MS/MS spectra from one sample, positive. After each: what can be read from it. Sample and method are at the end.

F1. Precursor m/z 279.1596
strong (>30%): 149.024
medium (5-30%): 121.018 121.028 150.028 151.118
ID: The ion is C16H23O4+. Likely class: Benzene and substituted derivatives. RT = 1.3 min Collision energy 20.
Ranked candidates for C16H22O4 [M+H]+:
- Dibutyl phthalate, CCCCOC(=O)c1ccccc1C(=O)OCCCC: 34%
- Diisobutyl phthalate, CC(C)COC(=O)c1ccccc1C(=O)OCC(C)C: 7%
- something else: 59%
Fragment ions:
- 121.028 = C7H5O2+
- 149.024 = C8H5O3+

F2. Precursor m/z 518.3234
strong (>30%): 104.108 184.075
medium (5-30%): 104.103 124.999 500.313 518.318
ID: Level 3: LPC 18:3 | C26H48NO7P | [M+H]+. RT = 1.4 min Collision energy 20.
Fragment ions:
- 124.999 = C2H6O4P+
- 184.075 = C12H10NO+
- 500.313 = C26H47NO6P+ (loss of H2O)

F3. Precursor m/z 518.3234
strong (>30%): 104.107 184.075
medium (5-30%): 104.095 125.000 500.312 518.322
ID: lysophosphatidylcholine; LPC 18:3; C26H48NO7P; [M+H]+. Double-bond position and branching are not determined. RT = 1.4 min Collision energy 20.
Fragment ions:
- 104.107 = C5H14NO+
- 125.000 = C2H6O4P+
- 500.312 = C26H47NO6P+ (loss of H2O)
- 518.322 = precursor

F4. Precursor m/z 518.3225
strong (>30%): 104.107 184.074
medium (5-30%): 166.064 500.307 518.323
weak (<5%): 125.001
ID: Lipid: LPC 18:3 (C26H48NO7P, [M+H]+). RT = 1.4 min Collision energy 20.
Fragment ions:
- 104.107 = C5H14NO+
- 166.064 = C12H8N+
- 518.323 = precursor

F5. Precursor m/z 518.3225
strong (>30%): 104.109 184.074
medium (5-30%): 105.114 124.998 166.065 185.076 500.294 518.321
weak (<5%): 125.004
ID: Lipid LPC 18:3 (C26H48NO7P, [M+H]+), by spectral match. Compound class: lysophosphatidylcholine. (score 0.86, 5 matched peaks). RT = 1.4 min Collision energy 20.
Fragment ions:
- 166.065 = C12H8N+
- 184.074 = C5H15NO4P+
- 518.321 = precursor

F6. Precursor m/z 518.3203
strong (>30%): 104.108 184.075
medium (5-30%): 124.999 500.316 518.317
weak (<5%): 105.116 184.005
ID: lysophosphatidylcholine; LPC 18:3; C26H48NO7P; [M+H]+. RT = 1.4 min Collision energy 20.
Fragment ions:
- 104.108 = C5H14NO+
- 124.999 = C2H6O4P+
- 500.316 = C26H47NO6P+ (loss of H2O)

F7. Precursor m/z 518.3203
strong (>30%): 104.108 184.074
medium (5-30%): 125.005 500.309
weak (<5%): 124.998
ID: Lipid: LPC 18:3 (C26H48NO7P, [M+H]+). RT = 1.4 min Collision energy 20.
Fragment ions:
- 104.108 = C5H14NO+

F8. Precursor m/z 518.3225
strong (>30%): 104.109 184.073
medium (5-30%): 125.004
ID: [M+H]+ of LPC 18:3, C26H48NO7P; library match, given at the level the spectrum supports. Compound class: lysophosphatidylcholine. RT = 1.4 min Collision energy 20.
Fragment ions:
- 184.073 = C5H15NO4P+

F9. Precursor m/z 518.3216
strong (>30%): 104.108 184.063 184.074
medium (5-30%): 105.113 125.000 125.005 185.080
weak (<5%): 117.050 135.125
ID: Fragments are those of a lysophosphatidylcholine. Mass fits LPC 18:3, C26H48NO7P, as [M+H]+. RT = 1.4 min Collision energy 20.
Fragment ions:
- 104.108 = C5H14NO+
- 125.000 = C2H6O4P+
- 184.074 = C5H15NO4P+

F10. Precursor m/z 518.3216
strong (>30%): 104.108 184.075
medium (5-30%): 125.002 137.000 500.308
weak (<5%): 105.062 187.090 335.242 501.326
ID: Fragments are those of a lysophosphatidylcholine. Mass fits LPC 18:3, C26H48NO7P, as [M+H]+. RT = 1.4 min Collision energy 20.
Fragment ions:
- 104.108 = C5H14NO+
- 137.000 = C3H6O4P+
- 184.075 = C12H10NO+

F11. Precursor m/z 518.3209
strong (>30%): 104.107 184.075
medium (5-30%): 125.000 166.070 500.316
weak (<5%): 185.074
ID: Lipid: LPC 18:3 (C26H48NO7P, [M+H]+). RT = 1.4 min Collision energy 20.
Fragment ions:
- 104.107 = C5H14NO+
- 125.000 = C2H6O4P+
- 500.316 = C26H47NO6P+ (loss of H2O)

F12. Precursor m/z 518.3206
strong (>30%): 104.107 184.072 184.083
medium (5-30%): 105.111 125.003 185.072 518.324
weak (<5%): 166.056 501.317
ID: lysophosphatidylcholine; LPC 18:3; C26H48NO7P; [M+H]+. The chain is known only by its carbons and double bonds. RT = 1.4 min Collision energy 20.
Fragment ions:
- 104.107 = C5H14NO+
- 184.072 = C9H12O4+•
- 518.324 = precursor

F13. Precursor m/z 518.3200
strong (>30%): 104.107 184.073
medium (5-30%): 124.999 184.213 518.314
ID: LPC 18:3, C26H48NO7P, [M+H]+; lysophosphatidylcholine by its class-specific fragments. RT = 1.4 min Collision energy 20.
Fragment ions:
- 104.107 = C5H14NO+
- 124.999 = C2H6O4P+
- 184.073 = C5H15NO4P+

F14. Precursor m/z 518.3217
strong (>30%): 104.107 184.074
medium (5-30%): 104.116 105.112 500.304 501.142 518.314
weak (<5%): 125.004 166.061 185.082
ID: Level 3: LPC 18:3 | C26H48NO7P | [M+H]+. RT = 1.4 min Collision energy 20.
Fragment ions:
- 104.107 = C5H14NO+
- 184.074 = C5H15NO4P+
- 185.082 = C9H13O4+

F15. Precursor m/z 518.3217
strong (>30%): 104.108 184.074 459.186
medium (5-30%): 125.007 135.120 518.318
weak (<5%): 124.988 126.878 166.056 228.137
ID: Level 3: LPC 18:3 | C26H48NO7P | [M+H]+. RT = 1.4 min Collision energy 20.
Fragment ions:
- 104.108 = C5H14NO+
- 184.074 = C5H15NO4P+

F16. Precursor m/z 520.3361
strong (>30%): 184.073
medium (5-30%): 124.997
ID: lysophosphatidylcholine; LPC 18:2; C26H50NO7P; [M+H]+. Double-bond position and branching are not determined. RT = 1.6 min Collision energy 20.
Fragment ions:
- 184.073 = C5H15NO4P+

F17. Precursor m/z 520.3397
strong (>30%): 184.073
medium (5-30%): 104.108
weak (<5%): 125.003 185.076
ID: lysophosphatidylcholine; LPC 18:2; C26H50NO7P; [M+H]+. RT = 1.6 min Collision energy 20.
Fragment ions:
- 104.108 = C5H14NO+
- 184.073 = C5H15NO4P+

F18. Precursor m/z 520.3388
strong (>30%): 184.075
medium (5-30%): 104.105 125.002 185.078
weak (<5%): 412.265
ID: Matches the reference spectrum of LPC 18:2: C26H50NO7P, ion [M+H]+. Double-bond position and branching are not determined. Class: lysophosphatidylcholine. RT = 1.6 min Collision energy 20.
Fragment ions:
- 184.075 = C12H10NO+

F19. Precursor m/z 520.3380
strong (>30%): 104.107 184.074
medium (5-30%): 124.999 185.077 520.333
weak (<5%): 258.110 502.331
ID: [M+H]+ of LPC 18:2, C26H50NO7P (rule-based lipid annotation). RT = 1.6 min Collision energy 20.
Fragment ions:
- 104.107 = C5H14NO+
- 124.999 = C2H6O4P+
- 184.074 = C5H15NO4P+
- 258.110 = C8H21NO6P+
- 502.331 = C26H49NO6P+ (loss of H2O)

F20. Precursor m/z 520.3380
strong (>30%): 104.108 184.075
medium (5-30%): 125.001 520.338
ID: C26H50NO7P, seen as [M+H]+: LPC 18:2. The chain is known only by its carbons and double bonds. Belongs to lysophosphatidylcholine. RT = 1.6 min Collision energy 20.
Fragment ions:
- 104.108 = C5H14NO+
- 125.001 = C2H6O4P+
- 184.075 = C12H10NO+
- 520.338 = precursor

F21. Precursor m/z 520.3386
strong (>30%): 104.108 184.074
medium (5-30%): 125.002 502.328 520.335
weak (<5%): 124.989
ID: LPC 18:2, C26H50NO7P, [M+H]+; lysophosphatidylcholine by its class-specific fragments. The chain is known only by its carbons and double bonds. RT = 1.6 min Collision energy 20.
Fragment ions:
- 184.074 = C5H15NO4P+
- 502.328 = C26H49NO6P+ (loss of H2O)
- 520.335 = precursor

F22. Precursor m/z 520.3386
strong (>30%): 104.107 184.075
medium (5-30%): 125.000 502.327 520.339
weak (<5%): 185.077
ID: Fragments are those of a lysophosphatidylcholine. Mass fits LPC 18:2, C26H50NO7P, as [M+H]+. RT = 1.7 min Collision energy 20.
Fragment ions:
- 104.107 = C5H14NO+
- 125.000 = C2H6O4P+
- 502.327 = C26H49NO6P+ (loss of H2O)
- 520.339 = precursor

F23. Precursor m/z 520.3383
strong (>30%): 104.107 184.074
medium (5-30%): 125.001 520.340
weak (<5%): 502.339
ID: Level 3: LPC 18:2 | C26H50NO7P | [M+H]+. RT = 1.7 min Collision energy 20.
Fragment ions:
- 104.107 = C5H14NO+
- 125.001 = C2H6O4P+
- 184.074 = C5H15NO4P+
- 520.340 = precursor

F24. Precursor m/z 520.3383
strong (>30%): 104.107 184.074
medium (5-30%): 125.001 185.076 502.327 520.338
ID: LPC 18:2, C26H50NO7P, [M+H]+; lysophosphatidylcholine by its class-specific fragments. Double-bond position and branching are not determined. RT = 1.7 min Collision energy 20.
Fragment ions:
- 104.107 = C5H14NO+
- 125.001 = C2H6O4P+
- 184.074 = C5H15NO4P+
- 502.327 = C26H49NO6P+ (loss of H2O)
- 520.338 = precursor

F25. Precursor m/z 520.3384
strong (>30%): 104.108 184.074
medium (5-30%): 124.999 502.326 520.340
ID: LPC 18:2, C26H50NO7P, [M+H]+; lysophosphatidylcholine by its class-specific fragments. Double-bond position and branching are not determined. RT = 1.7 min Collision energy 20.
Fragment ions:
- 104.108 = C5H14NO+
- 124.999 = C2H6O4P+
- 184.074 = C5H15NO4P+
- 502.326 = C26H49NO6P+ (loss of H2O)
- 520.340 = precursor

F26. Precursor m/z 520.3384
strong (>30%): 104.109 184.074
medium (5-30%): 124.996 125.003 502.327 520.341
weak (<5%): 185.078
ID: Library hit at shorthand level: LPC 18:2 | C26H50NO7P | [M+H]+. Class: lysophosphatidylcholine. RT = 1.7 min Collision energy 20.
Fragment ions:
- 184.074 = C5H15NO4P+
- 502.327 = C26H49NO6P+ (loss of H2O)
- 520.341 = precursor

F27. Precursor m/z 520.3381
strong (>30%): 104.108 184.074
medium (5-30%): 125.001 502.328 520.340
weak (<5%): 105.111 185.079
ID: Level 3: LPC 18:2 | C26H50NO7P | [M+H]+. RT = 1.7 min Collision energy 20.
Fragment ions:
- 104.108 = C5H14NO+
- 184.074 = C5H15NO4P+
- 502.328 = C26H49NO6P+ (loss of H2O)
- 520.340 = precursor

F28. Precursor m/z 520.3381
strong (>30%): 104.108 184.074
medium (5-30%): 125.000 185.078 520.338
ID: Level 3: LPC 18:2 | C26H50NO7P | [M+H]+. RT = 1.7 min Collision energy 20.
Fragment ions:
- 104.108 = C5H14NO+
- 125.000 = C2H6O4P+
- 184.074 = C5H15NO4P+
- 520.338 = precursor

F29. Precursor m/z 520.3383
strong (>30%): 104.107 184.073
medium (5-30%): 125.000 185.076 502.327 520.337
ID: Fragments are those of a lysophosphatidylcholine. Mass fits LPC 18:2, C26H50NO7P, as [M+H]+. RT = 1.7 min Collision energy 20.
Fragment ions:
- 104.107 = C5H14NO+
- 125.000 = C2H6O4P+
- 184.073 = C5H15NO4P+
- 502.327 = C26H49NO6P+ (loss of H2O)
- 520.337 = precursor

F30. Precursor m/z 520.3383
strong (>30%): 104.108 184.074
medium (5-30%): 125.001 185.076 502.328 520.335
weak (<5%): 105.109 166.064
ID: lysophosphatidylcholine; LPC 18:2; C26H50NO7P; [M+H]+. RT = 1.7 min Collision energy 20.
Fragment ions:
- 104.108 = C5H14NO+
- 166.064 = C12H8N+
- 184.074 = C5H15NO4P+
- 502.328 = C26H49NO6P+ (loss of H2O)
- 520.335 = precursor

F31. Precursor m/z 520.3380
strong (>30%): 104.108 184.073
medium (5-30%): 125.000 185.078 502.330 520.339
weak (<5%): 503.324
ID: [M+H]+ of LPC 18:2, C26H50NO7P (rule-based lipid annotation). RT = 1.7 min Collision energy 20.
Fragment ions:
- 104.108 = C5H14NO+
- 125.000 = C2H6O4P+
- 184.073 = C5H15NO4P+
- 502.330 = C26H49NO6P+ (loss of H2O)
- 520.339 = precursor

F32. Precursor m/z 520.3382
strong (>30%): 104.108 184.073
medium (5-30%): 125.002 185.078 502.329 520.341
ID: [M+H]+ of LPC 18:2, C26H50NO7P (rule-based lipid annotation). RT = 1.7 min Collision energy 20.
Fragment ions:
- 104.108 = C5H14NO+
- 184.073 = C5H15NO4P+
- 502.329 = C26H49NO6P+ (loss of H2O)
- 520.341 = precursor

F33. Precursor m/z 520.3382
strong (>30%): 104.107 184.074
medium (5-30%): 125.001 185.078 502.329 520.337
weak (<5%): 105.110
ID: [M+H]+ of LPC 18:2, C26H50NO7P (rule-based lipid annotation). Double-bond position and branching are not determined. RT = 1.7 min Collision energy 20.
Fragment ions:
- 104.107 = C5H14NO+
- 184.074 = C5H15NO4P+
- 502.329 = C26H49NO6P+ (loss of H2O)
- 520.337 = precursor

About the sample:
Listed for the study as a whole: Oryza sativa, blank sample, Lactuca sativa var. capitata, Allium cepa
Instrument: Waters Xevo G2 Q-Tof
Sample metadata: cultivar: Tsurunoko; tissue: seed; organism: Glycine max
Title: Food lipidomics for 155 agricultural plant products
